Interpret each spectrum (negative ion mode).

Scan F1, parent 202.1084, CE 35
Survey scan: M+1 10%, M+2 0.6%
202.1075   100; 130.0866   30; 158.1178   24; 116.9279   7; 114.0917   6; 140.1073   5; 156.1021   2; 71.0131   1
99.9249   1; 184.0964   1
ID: The ion is C9H16NO4-. Class: Carboxylic acids and derivatives. It comes off at 8.0 min.
Assigned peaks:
m/z 202.1075 C9H16NO4- precursor
m/z 158.1178 C8H16NO2- (loss of CO2)
m/z 156.1021 C8H14NO2- (loss of CH2O2)
m/z 140.1073 C8H14NO- (loss of CH2O3)
m/z 130.0866 C6H12NO2- (loss of C3H4O2)
m/z 114.0917 C6H12NO- (loss of C3H4O3)

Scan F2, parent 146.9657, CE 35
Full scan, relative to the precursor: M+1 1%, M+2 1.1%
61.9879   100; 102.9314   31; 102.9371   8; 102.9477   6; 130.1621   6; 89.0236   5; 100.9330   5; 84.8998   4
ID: Unassigned. It comes off at 8.1 min.

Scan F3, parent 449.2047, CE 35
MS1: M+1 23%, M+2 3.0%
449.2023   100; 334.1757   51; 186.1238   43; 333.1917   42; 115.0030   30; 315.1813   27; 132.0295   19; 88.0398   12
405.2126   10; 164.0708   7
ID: Ion C21H29N4O7-, likely [M-H]- of C21H30N4O7; structure open. Class: Polypeptides. It comes off at 7.9 min.
Assigned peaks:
m/z 449.2023 C21H29N4O7- precursor
m/z 405.2126 C20H29N4O5- (loss of CO2)
m/z 334.1757 C17H24N3O4-
m/z 333.1917 C17H25N4O3-
m/z 315.1813 C17H23N4O2-
m/z 186.1238 C8H16N3O2-
m/z 164.0708 C9H10NO2-
m/z 132.0295 C4H6NO4-
m/z 115.0030 C4H3O4-
m/z 88.0398 C3H6NO2-

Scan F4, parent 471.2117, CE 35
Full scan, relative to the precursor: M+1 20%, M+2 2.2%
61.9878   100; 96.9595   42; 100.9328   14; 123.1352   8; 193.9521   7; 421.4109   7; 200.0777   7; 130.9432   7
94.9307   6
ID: No annotation. It comes off at 8.8 min.

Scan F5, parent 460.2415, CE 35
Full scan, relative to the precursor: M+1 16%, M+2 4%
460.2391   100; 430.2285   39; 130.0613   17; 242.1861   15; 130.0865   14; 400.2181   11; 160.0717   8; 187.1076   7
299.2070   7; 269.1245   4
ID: The ion is C19H34N5O8-. Class: Polypeptides. It comes off at 7.4 min.
Assigned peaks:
m/z 460.2391 C19H34N5O8- precursor
m/z 430.2285 C18H32N5O7- (loss of CH2O)
m/z 400.2181 C17H30N5O6- (loss of C2H4O2)
m/z 299.2070 C14H27N4O3-
m/z 269.1245 C11H17N4O4-
m/z 242.1861 C12H24N3O2-
m/z 187.1076 C8H15N2O3-
m/z 160.0717 C5H10N3O3-
m/z 130.0865 C6H12NO2-
m/z 130.0613 C4H8N3O2-

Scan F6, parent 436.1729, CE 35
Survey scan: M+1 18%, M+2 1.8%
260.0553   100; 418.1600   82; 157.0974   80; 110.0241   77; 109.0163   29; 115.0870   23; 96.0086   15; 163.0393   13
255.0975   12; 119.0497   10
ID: Ion C20H26N3O8-, likely [M-H]- of C20H27N3O8; structure open. Class: Polypeptides. It comes off at 7.7 min.
Assigned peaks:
m/z 418.1600 C20H24N3O7- (loss of H2O)
m/z 260.0553 C13H10NO5-
m/z 255.0975 C11H15N2O5-
m/z 163.0393 C9H7O3-
m/z 157.0974 C7H13N2O2-
m/z 119.0497 C8H7O-
m/z 115.0870 C5H11N2O-
m/z 110.0241 C5H4NO2-
m/z 109.0163 C5H3NO2-•
m/z 96.0086 C4H2NO2-
Structure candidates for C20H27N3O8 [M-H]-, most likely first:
CC(=O)NC(C(=O)NC(CC(=O)O)C(=O)NC(Cc1ccc(O)cc1)C(=O)O)C(C)C (in silico) 22%
none of these 78%

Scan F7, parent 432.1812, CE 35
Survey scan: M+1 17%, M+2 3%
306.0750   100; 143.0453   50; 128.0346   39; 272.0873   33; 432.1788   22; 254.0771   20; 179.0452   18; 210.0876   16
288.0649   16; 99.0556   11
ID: Ion C18H30N3O7S-, likely [M-H]- of C18H31N3O7S; structure open. Class: Carboxylic acids and derivatives. It comes off at 8.4 min.
Assigned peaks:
m/z 432.1788 C18H30N3O7S- precursor
m/z 306.0750 C10H16N3O6S-
m/z 288.0649 C10H14N3O5S-
m/z 272.0873 C10H14N3O6-
m/z 254.0771 C10H12N3O5-
m/z 210.0876 C9H12N3O3-
m/z 179.0452 C8H7N2O3-
m/z 143.0453 C5H7N2O3-
m/z 128.0346 C5H6NO3-
m/z 99.0556 C4H7N2O-
Structure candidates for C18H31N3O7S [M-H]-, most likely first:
CCCCCC(CC=O)SCC(NC(=O)CCC(N)C(=O)O)C(=O)NCC(=O)O 11%
CCCCCC(=O)CCSCC(NC(=O)CCC(N)C(=O)O)C(=O)NCC(=O)O (in silico) 11%
none of these 78%

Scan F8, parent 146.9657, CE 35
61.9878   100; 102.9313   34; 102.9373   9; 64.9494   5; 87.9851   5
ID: No confident match or formula. It comes off at 8.2 min.

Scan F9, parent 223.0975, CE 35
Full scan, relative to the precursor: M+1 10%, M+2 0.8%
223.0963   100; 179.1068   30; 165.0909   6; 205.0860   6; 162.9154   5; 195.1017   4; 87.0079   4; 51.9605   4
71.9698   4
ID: Ion C12H15O4-, likely [M-H]- of C12H16O4; structure open. It comes off at 9.0 min.
Assigned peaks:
m/z 223.0963 C12H15O4- precursor
m/z 205.0860 C12H13O3- (loss of H2O)
m/z 195.1017 C11H15O3- (loss of CO)
m/z 179.1068 C11H15O2- (loss of CO2)
m/z 165.0909 C10H13O2- (loss of C2H2O2)
m/z 87.0079 C3H3O3-
Structure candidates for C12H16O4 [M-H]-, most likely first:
CC1(C)C2CCC1(C)C1(O)C(=O)OC(=O)C21 7%
adamantane-1,3-dicarboxylic acid, O=C(O)C12CC3CC(C1)CC(C(=O)O)(C3)C2 6%
CC1(C(O)=C2C(=O)COC2=O)CCCCC1 6%
Senkyunolide-H, CCCC=C1OC(=O)C2=C1CCC(O)C2O 5%
none of these 76%

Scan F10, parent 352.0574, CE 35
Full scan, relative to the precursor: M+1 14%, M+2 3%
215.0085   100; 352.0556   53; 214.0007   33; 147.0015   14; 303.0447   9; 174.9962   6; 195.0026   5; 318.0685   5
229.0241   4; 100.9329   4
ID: [M-H]- of 4'-O-Demethyl pantoprazole sulfide (C15H13F2N3O3S); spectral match. COc1c(CSc2nc3ccc(OC(F)F)cc3[nH]2)[nH]ccc1=O. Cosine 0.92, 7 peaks. It comes off at 8.5 min.
Assigned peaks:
m/z 352.0556 C15H12F2N3O3S- precursor
m/z 318.0685 C15H10F2N3O3- (loss of H2S)
m/z 215.0085 C8H5F2N2OS-
m/z 214.0007 C8H4F2N2OS-•

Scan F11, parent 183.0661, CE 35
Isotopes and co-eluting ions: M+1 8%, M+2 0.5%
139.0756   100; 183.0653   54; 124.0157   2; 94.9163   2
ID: Ion C9H11O4-, likely [M-H]- of C9H12O4; structure open. It comes off at 7.9 min.
Assigned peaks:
m/z 183.0653 C9H11O4- precursor
m/z 139.0756 C8H11O2- (loss of CO2)
Structure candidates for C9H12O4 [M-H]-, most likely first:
bicyclo[2.2.1]heptane-2,3-dicarboxylic acid, O=C(O)C1C2CCC(C2)C1C(=O)O 21%
1-methylcyclohex-4-ene-1,2-dicarboxylic acid, CC1(C(=O)O)CC=CCC1C(=O)O 3%
none of these 76%

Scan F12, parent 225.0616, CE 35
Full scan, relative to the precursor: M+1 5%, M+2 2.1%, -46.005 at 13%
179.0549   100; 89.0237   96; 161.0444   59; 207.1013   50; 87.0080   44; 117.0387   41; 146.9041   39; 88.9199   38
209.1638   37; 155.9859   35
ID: The ion is C7H13O8-. Class: Organooxygen compounds. It comes off at 8.6 min.
Assigned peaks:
m/z 179.0549 C6H11O6- (loss of CH2O2)
m/z 161.0444 C6H9O5- (loss of CH2O2 + H2O)
m/z 89.0237 C3H5O3-
m/z 87.0080 C3H3O3-

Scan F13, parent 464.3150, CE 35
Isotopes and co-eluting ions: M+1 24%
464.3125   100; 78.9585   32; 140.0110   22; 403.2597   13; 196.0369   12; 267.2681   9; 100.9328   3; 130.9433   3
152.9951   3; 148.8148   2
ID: The ion is C23H47NO6P-. Class: Glycerophospholipids. It comes off at 9.0 min.
Assigned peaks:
m/z 464.3125 C23H47NO6P- precursor
m/z 403.2597 C21H40O5P- (loss of C2H7NO)
m/z 267.2681 C18H35O-
m/z 196.0369 C5H11NO5P-
m/z 152.9951 C3H6O5P-
m/z 140.0110 C2H7NO4P-
m/z 78.9585 O3P-

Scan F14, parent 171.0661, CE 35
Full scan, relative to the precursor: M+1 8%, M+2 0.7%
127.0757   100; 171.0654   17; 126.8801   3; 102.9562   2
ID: Ion C8H11O4-, likely [M-H]- of C8H12O4; structure open. It comes off at 8.3 min.
Assigned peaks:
m/z 171.0654 C8H11O4- precursor
m/z 127.0757 C7H11O2- (loss of CO2)
Structure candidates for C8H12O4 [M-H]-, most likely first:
1,4-Cyclohexanedicarboxylic acid, O=C(O)C1CCC(C(=O)O)CC1 20%
cyclohexane-1,1-dicarboxylic acid, O=C(O)C1(C(=O)O)CCCCC1 7%
1,2-Cyclohexanedicarboxylic acid, O=C(O)C1CCCCC1C(=O)O 6%
1,3-Cyclohexanedicarboxylic acid, O=C(O)C1CCCC(C(=O)O)C1 5%
none of these 62%

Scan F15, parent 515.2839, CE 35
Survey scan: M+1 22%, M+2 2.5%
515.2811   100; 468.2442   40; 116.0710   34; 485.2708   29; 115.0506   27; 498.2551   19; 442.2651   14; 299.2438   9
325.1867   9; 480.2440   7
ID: Ion C22H39N6O8-, likely [M-H]- of C22H40N6O8; structure open. Class: Carboxylic acids and derivatives. It comes off at 8.1 min.
Assigned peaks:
m/z 515.2811 C22H39N6O8- precursor
m/z 498.2551 C22H36N5O8- (loss of NH3)
m/z 485.2708 C21H37N6O7- (loss of CH2O)
m/z 480.2440 C22H34N5O7- (loss of H2O + NH3)
m/z 468.2442 C21H34N5O7- (loss of CH5NO)
m/z 442.2651 C20H36N5O6- (loss of C2H3NO2)
m/z 325.1867 C15H25N4O4-
m/z 299.2438 C15H31N4O2-
m/z 116.0710 C5H10NO2-
m/z 115.0506 C4H7N2O2-

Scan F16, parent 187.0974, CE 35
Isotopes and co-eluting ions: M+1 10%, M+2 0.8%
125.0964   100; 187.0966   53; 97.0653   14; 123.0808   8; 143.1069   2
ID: [M-H]- of C9H16O4: Azelaic acid, O=C(O)CCCCCCCC(=O)O. Class: Fatty Acyls. It comes off at 8.5 min.
Assigned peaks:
m/z 187.0966 C9H15O4- precursor
m/z 125.0964 C8H13O- (loss of CH2O3)
m/z 123.0808 C8H11O- (loss of CH2O2 + H2O)
m/z 97.0653 C6H9O- (loss of C3H6O3)
Structure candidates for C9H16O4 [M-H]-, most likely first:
Azelaic acid, O=C(O)CCCCCCCC(=O)O 91%
none of these 9%

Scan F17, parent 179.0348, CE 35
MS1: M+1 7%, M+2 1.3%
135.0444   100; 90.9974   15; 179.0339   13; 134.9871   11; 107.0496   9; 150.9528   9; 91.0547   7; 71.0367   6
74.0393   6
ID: Ion C9H7O4-, likely [M-H]- of C9H8O4; structure open. It comes off at 7.9 min.
Assigned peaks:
m/z 179.0339 C9H7O4- precursor
m/z 135.0444 C8H7O2- (loss of CO2)
m/z 107.0496 C7H7O- (loss of C2O3)
m/z 91.0547 C7H7- (loss of C2O4)

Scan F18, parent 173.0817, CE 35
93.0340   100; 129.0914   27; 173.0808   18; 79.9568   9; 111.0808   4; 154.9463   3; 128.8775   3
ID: The ion is C8H13O4-. It comes off at 8.3 min.
Assigned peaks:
m/z 173.0808 C8H13O4- precursor
m/z 129.0914 C7H13O2- (loss of CO2)
m/z 93.0340 C6H5O- (loss of C2H8O3)

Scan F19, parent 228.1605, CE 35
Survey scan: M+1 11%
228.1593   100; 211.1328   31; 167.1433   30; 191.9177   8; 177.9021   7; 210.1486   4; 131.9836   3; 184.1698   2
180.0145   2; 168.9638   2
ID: Ion C12H22NO3-, likely [M-H]- of C12H23NO3; structure open. Class: Fatty Acyls. It comes off at 9.0 min.
Assigned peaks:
m/z 228.1593 C12H22NO3- precursor
m/z 211.1328 C12H19O3- (loss of NH3)
m/z 210.1486 C12H20NO2- (loss of H2O)
m/z 184.1698 C11H22NO- (loss of CO2)
m/z 167.1433 C11H19O- (loss of CH3NO2)
Structure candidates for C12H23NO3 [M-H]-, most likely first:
12-amino-12-oxododecanoic acid, NC(=O)CCCCCCCCCCC(=O)O (in silico) 12%
none of these 88%

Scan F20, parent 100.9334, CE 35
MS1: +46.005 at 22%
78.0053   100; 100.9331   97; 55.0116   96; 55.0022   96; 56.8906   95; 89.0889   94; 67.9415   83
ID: Unassigned. It comes off at 7.7 min.

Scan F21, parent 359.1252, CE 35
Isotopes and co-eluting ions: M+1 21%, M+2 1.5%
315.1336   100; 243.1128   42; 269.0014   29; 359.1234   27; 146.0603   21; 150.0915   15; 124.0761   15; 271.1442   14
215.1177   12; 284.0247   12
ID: Ion C18H19N2O6-, likely [M-H]- of C18H20N2O6; structure open. Class: Tetrapyrroles and derivatives. It comes off at 8.6 min.
Assigned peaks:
m/z 359.1234 C18H19N2O6- precursor
m/z 315.1336 C17H19N2O4- (loss of CO2)
m/z 271.1442 C16H19N2O2- (loss of C2O4)
m/z 243.1128 C14H15N2O2-
m/z 215.1177 C13H15N2O-
m/z 150.0915 C9H12NO-
m/z 146.0603 C9H8NO-
m/z 124.0761 C7H10NO-
Structure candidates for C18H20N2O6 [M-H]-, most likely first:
CC1=C(CCC(=O)O)C(=Cc2[nH]c(C=O)c(C)c2CCC(=O)O)NC1=O (in silico) 12%
none of these 88%

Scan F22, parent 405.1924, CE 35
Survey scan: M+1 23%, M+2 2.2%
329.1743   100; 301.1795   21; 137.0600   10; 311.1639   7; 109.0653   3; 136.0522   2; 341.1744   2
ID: Level 2: Cortisone | C21H28O5 | [M+HCOO]- | CC12CCC(=O)C=C1CCC1C2C(=O)CC2(C)C1CCC2(O)C(=O)CO. (Lipids and lipid-like molecules > Steroids and steroid derivatives). It comes off at 8.9 min.
Assigned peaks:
m/z 341.1744 C21H25O4- (loss of CH2O2 + H2O)
m/z 329.1743 C20H25O4- (loss of C2H4O3)
m/z 311.1639 C20H23O3- (loss of C2H6O4)
m/z 301.1795 C19H25O3-
m/z 137.0600 C8H9O2-
m/z 109.0653 C7H9O-

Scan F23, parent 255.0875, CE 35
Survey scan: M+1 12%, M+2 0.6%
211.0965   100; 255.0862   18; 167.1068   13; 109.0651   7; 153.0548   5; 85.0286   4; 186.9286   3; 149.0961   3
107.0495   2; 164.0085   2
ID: Ion C12H15O6-, likely [M-H]- of C12H16O6; structure open. It comes off at 8.2 min.
Assigned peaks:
m/z 255.0862 C12H15O6- precursor
m/z 211.0965 C11H15O4- (loss of CO2)
m/z 167.1068 C10H15O2- (loss of C2O4)
m/z 153.0548 C8H9O3-
m/z 109.0651 C7H9O-

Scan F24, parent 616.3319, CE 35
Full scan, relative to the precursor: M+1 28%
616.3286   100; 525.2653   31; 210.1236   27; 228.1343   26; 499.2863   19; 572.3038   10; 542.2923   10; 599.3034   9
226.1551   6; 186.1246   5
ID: The ion is C26H46N7O10-. Class: Carboxylic acids and derivatives. It comes off at 7.8 min.
Assigned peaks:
m/z 616.3286 C26H46N7O10- precursor
m/z 599.3034 C26H43N6O10- (loss of NH3)
m/z 542.2923 C23H40N7O8- (loss of C3H6O2)
m/z 525.2653 C23H37N6O8- (loss of C3H9NO2)
m/z 499.2863 C22H39N6O7-
m/z 228.1343 C10H18N3O3-
m/z 226.1551 C11H20N3O2-
m/z 210.1236 C10H16N3O2-
m/z 186.1246 C8H16N3O2-

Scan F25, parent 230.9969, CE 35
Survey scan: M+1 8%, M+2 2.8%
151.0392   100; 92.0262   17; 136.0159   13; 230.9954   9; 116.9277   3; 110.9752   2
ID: Ion C8H7O6S-, likely [M-H]- of C8H8O6S; structure open. It comes off at 7.9 min.
Assigned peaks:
m/z 230.9954 C8H7O6S- precursor
m/z 151.0392 C8H7O3- (loss of SO3)
m/z 136.0159 C7H4O3-•
m/z 92.0262 C6H4O-•
Structure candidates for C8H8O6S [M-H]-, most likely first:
methyl-4-hydroxybenzoate O-sulfate, COC(=O)c1ccc(OS(=O)(=O)O)cc1 49%
Vanillin-4-sulfate, COc1cc(C=O)ccc1OS(=O)(=O)O 4%
COC(=O)c1cccc(OS(=O)(=O)O)c1 (in silico) 3%
none of these 44%

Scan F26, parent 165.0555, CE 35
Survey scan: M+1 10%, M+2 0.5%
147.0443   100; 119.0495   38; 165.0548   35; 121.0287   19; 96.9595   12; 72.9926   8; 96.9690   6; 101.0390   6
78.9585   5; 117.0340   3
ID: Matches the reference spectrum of 3-phenyllactic acid. Formula C9H10O3, ion [M-H]-, structure OC(=O)C(O)Cc1ccccc1. (Phenylpropanoids and polyketides > Phenylpropanoic acids). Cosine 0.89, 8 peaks. It comes off at 7.8 min.
Assigned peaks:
m/z 165.0548 C9H9O3- precursor
m/z 147.0443 C9H7O2- (loss of H2O)
m/z 119.0495 C8H7O- (loss of CH2O2)
m/z 72.9926 C2HO3- (loss of C7H8)

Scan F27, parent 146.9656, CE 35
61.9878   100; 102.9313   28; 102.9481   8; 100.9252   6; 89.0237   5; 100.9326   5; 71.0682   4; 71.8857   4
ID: Unknown. It comes off at 7.4 min.

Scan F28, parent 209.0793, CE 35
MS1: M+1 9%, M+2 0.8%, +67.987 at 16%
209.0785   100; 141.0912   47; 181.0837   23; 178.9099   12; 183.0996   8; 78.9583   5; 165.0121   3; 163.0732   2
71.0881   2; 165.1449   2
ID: The ion is C9H14NaO4-. Another ion of the same compound would help confirm this. It comes off at 8.5 min.
Assigned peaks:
m/z 209.0785 C9H14NaO4- precursor
m/z 181.0837 C8H14NaO3- (loss of CO)
m/z 163.0732 C8H12NaO2- (loss of CH2O2)
m/z 141.0912 C8H13O2- (loss of CHNaO2)

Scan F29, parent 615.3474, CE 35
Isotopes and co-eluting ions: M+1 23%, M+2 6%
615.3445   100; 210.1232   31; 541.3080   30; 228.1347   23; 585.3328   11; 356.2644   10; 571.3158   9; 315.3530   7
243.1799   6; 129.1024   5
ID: The ion is C26H47N8O9-. Class: Carboxylic acids and derivatives. It comes off at 7.3 min.
Assigned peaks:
m/z 615.3445 C26H47N8O9- precursor
m/z 585.3328 C25H45N8O8- (loss of CH2O)
m/z 571.3158 C24H43N8O8- (loss of C2H4O)
m/z 541.3080 C23H41N8O7- (loss of C3H6O2)
m/z 356.2644 C17H34N5O3-
m/z 228.1347 C10H18N3O3-
m/z 210.1232 C10H16N3O2-
m/z 129.1024 C6H13N2O-

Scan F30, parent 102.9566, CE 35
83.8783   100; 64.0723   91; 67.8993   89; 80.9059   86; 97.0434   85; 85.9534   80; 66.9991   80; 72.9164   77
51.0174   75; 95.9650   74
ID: Unassigned. It comes off at 8.5 min.

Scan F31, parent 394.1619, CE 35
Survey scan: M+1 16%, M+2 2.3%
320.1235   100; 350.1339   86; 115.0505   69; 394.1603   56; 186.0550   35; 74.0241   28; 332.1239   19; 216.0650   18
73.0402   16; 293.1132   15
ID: The ion is C18H24N3O7-. Class: Polypeptides. It comes off at 7.3 min.
Assigned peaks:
m/z 394.1603 C18H24N3O7- precursor
m/z 350.1339 C16H20N3O6- (loss of C2H4O)
m/z 332.1239 C16H18N3O5- (loss of C2H6O2)
m/z 320.1235 C15H18N3O5- (loss of C3H6O2)
m/z 293.1132 C14H17N2O5-
m/z 216.0650 C12H10NO3-
m/z 186.0550 C11H8NO2-
m/z 115.0505 C4H7N2O2-
m/z 74.0241 C2H4NO2-
m/z 73.0402 C2H5N2O-

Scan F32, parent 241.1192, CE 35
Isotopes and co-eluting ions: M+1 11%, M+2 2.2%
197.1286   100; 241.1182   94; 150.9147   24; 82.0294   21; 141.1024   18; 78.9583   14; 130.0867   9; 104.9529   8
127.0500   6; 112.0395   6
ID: Ion C11H17N2O4-, likely [M-H]- of C11H18N2O4; structure open. Class: Carboxylic acids and derivatives. It comes off at 7.3 min.
Assigned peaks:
m/z 241.1182 C11H17N2O4- precursor
m/z 197.1286 C10H17N2O2- (loss of CO2)
m/z 141.1024 C7H13N2O-
m/z 130.0867 C6H12NO2-
m/z 127.0500 C5H7N2O2-
m/z 112.0395 C5H6NO2-
m/z 82.0294 C4H4NO-
Structure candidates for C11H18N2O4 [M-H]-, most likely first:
Pyroglutamylleucine, CC(C)CC(NC(=O)C1CCC(=O)N1)C(=O)O 35%
PyroglutamylIsoleucine, CCC(C)C(NC(=O)C1CCC(=O)N1)C(=O)O 5%
none of these 60%

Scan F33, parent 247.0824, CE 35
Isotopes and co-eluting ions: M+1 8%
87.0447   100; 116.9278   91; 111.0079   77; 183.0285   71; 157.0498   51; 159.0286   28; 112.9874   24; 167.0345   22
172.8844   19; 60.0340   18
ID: Ion C10H15O7-, likely [M-H]- of C10H16O7; structure open. Class: Carboxylic acids and derivatives. It comes off at 8.0 min.
Assigned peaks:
m/z 183.0285 C8H7O5- (loss of C2H8O2)
m/z 167.0345 C8H7O4- (loss of C2H8O3)
m/z 159.0286 C6H7O5- (loss of C4H8O2)
m/z 157.0498 C7H9O4- (loss of C3H6O3)
m/z 112.9874 C4HO4-
m/z 111.0079 C5H3O3-
m/z 87.0447 C4H7O2-
Structure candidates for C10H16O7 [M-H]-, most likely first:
CCOC(=O)CC(O)(CC(=O)OCC)C(=O)O 49%
5-ethoxy-3-ethoxycarbonyl-3-hydroxy-5-oxopentanoic acid, CCOC(=O)CC(O)(CC(=O)O)C(=O)OCC 19%
none of these 32%

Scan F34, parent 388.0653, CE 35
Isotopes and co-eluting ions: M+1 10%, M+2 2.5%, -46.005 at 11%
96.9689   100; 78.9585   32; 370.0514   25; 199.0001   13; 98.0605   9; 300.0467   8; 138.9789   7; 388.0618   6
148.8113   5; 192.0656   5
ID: The ion is C11H19NO12P-. Class: Organooxygen compounds. It comes off at 7.3 min.
Assigned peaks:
m/z 388.0618 C11H19NO12P- precursor
m/z 370.0514 C11H17NO11P- (loss of H2O)
m/z 300.0467 C8H15NO9P- (loss of C3H4O3)
m/z 199.0001 C4H8O7P-
m/z 192.0656 C10H10NO3-
m/z 138.9789 C2H4O5P-
m/z 98.0605 C5H8NO-
m/z 96.9689 H2O4P-
m/z 78.9585 O3P-

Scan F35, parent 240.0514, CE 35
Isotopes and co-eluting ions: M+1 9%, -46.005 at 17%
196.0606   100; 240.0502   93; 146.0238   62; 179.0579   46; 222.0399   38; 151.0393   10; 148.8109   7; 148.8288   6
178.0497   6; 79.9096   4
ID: The ion is C10H10NO6-. It comes off at 9.1 min.
Assigned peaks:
m/z 240.0502 C10H10NO6- precursor
m/z 222.0399 C10H8NO5- (loss of H2O)
m/z 196.0606 C9H10NO4- (loss of CO2)
m/z 179.0579 C9H9NO3-•
m/z 178.0497 C9H8NO3- (loss of CH2O3)
m/z 151.0393 C8H7O3- (loss of C2H3NO3)

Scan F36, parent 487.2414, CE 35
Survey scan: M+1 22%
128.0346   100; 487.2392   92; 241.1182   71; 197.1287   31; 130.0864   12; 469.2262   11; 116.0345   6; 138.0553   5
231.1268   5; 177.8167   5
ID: Ion C21H35N4O9-, likely [M-H]- of C21H36N4O9; structure open. Class: Carboxylic acids and derivatives. It comes off at 8.3 min.
Assigned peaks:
m/z 487.2392 C21H35N4O9- precursor
m/z 469.2262 C21H33N4O8- (loss of H2O)
m/z 241.1182 C11H17N2O4-
m/z 197.1287 C10H17N2O2-
m/z 138.0553 C7H8NO2-
m/z 130.0864 C6H12NO2-
m/z 128.0346 C5H6NO3-
m/z 116.0345 C4H6NO3-

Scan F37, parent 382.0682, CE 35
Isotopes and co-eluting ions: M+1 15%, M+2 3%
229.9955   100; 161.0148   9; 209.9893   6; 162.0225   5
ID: [M-H]-, C16H15F2N3O4S, c1(S(=O)Cc2nccc(OC)c2OC)nc2ccc(OC(F)F)cc2[nH]1, Pantoprazole [level 2]. (Benzimidazoles). It comes off at 8.5 min.
Assigned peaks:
m/z 229.9955 C8H4F2N2O2S-•
m/z 162.0225 C5H8NO3S-

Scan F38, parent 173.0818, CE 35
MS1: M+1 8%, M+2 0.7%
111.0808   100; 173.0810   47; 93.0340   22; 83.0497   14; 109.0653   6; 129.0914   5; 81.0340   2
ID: [M-H]- of Suberic acid (C8H14O4); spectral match. O=C(O)CCCCCCC(=O)O In shorthand, FA 8:1;O2. Alternative with the same formula: Diethyl succinate (CCOC(=O)CCC(=O)OCC). (Fatty Acyls). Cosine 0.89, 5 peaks. It comes off at 7.9 min.
Assigned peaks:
m/z 173.0810 C8H13O4- precursor
m/z 129.0914 C7H13O2- (loss of CO2)
m/z 111.0808 C7H11O- (loss of CH2O3)
m/z 109.0653 C7H9O- (loss of CH2O2 + H2O)
m/z 83.0497 C5H7O- (loss of C3H6O3)
m/z 81.0340 C5H5O- (loss of C3H8O3)

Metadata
Organism or sample type: Homo sapiens
Acquired on: Thermo Fusion Tribrid Orbitrap
Study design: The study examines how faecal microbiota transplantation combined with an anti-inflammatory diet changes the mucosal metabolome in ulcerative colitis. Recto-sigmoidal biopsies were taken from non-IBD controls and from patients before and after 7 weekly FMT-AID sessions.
Clinical group: non-IBD control
Material: colon biopsy
Treatment: none (non-IBD control)
Run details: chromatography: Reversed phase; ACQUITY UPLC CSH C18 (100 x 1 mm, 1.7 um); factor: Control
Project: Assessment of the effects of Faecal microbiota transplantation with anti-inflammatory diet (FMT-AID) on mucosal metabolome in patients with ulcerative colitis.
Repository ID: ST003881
